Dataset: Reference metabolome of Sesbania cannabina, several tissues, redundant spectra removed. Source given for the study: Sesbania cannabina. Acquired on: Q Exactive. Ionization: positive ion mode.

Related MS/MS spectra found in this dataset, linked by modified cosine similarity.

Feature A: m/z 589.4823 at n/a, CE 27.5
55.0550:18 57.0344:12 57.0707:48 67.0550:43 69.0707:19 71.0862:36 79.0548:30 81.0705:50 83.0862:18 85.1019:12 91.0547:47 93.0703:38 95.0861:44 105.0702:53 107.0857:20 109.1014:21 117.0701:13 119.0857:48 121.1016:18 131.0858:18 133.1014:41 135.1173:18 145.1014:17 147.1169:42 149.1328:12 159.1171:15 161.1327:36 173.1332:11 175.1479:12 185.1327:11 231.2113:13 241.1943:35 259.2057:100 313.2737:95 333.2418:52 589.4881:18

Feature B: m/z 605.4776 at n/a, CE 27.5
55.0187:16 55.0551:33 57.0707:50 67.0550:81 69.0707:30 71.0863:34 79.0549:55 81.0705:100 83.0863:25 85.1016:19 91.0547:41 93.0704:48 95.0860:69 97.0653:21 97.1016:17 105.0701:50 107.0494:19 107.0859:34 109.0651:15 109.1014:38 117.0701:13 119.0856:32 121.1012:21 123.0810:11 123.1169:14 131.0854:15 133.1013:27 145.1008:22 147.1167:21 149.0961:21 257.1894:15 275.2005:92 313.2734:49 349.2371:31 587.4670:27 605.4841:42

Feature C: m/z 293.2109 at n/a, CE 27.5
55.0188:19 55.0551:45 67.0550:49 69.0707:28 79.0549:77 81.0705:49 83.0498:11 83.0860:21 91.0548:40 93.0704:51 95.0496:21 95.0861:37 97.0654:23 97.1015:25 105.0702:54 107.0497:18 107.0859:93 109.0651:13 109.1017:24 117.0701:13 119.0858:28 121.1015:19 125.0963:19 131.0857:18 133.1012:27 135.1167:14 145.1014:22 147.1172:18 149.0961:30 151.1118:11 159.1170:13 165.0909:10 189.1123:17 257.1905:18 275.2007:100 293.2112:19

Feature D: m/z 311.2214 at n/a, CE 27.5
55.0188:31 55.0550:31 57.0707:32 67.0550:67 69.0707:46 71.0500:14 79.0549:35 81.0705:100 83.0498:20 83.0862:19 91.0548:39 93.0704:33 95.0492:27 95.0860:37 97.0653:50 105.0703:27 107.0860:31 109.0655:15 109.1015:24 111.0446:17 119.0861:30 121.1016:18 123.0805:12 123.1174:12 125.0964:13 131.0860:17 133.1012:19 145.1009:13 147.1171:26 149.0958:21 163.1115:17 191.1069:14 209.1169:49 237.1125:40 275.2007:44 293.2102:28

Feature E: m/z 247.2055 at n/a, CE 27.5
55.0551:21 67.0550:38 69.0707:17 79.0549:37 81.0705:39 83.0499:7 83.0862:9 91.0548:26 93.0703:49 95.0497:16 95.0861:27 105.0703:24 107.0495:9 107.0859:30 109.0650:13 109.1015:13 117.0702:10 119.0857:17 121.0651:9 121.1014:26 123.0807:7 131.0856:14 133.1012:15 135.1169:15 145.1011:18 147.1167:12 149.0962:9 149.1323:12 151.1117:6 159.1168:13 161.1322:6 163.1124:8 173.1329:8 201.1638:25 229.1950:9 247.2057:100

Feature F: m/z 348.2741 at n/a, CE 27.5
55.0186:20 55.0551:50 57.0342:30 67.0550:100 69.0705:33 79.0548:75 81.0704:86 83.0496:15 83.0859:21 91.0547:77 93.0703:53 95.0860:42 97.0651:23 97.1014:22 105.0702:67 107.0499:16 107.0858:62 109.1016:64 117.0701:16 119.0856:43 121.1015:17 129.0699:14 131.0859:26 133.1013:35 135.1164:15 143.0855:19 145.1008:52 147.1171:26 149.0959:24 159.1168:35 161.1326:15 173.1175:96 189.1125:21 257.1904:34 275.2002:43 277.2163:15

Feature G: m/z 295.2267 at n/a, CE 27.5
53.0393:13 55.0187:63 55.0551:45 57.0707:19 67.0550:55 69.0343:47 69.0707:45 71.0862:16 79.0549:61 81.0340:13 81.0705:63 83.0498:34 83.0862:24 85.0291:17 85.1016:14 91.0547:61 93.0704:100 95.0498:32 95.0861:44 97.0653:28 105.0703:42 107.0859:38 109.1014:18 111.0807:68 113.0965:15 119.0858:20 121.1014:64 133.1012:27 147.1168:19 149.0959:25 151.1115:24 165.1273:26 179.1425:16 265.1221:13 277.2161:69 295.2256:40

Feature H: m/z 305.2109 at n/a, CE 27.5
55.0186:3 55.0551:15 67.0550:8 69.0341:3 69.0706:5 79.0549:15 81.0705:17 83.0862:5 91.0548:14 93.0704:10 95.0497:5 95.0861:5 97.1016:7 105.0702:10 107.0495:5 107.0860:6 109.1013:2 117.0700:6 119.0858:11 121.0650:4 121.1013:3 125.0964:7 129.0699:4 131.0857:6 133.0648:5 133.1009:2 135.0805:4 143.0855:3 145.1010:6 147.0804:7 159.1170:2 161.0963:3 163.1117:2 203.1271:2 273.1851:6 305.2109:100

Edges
B vs A: delta m/z 15.9953, +O
B vs C: delta m/z 312.2667, +C19H36O3
B vs D: delta m/z 294.2562, +C19H34O2
C vs E: delta m/z 46.0054, +CH2O2
F vs C: delta m/z 55.0632, +H9NO2
G vs C: delta m/z 2.0158, +H2
H vs C: delta m/z 12.0000, +C

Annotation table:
A: Fragment formulas: 333.2418 C21H33O3+, 313.2737 C19H37O3+, 259.2057 C18H27O+, 119.0857 C9H11+, 105.0702 C8H9+, 81.0705 C6H9+. C37H65O5+; most likely C37H64O5 as [M+H]+. No structure assigned.
B: Fragments: 275.2005 C18H27O2+, 95.0860 C7H11+, 81.0705 C6H9+, 67.0550 C5H7+. The ion is C37H65O6+.
C: Peaks explained: 275.2007 C18H27O2+, 107.0859 C8H11+, 105.0702 C8H9+, 93.0704 C7H9+, 79.0549 C6H7+, 67.0550 C5H7+. The ion is C18H29O3+. Class: Fatty Acyls.
D: Assigned ions: 209.1169 C12H17O3+, 97.0653 C6H9O+, 81.0705 C6H9+, 67.0550 C5H7+. The ion is C18H31O4+.
E: Peaks explained: 93.0703 C7H9+, 81.0705 C6H9+. The ion is C17H27O+.
F: C18H38NO5+; most likely C18H34O5 as [M+NH4]+. No structure assigned.
G: The ion is C18H31O3+.
H: Peaks explained: 119.0858 C9H11+, 105.0702 C8H9+, 91.0548 C7H7+, 81.0705 C6H9+, 79.0549 C6H7+, 55.0551 C4H7+. The ion is C19H29O3+.
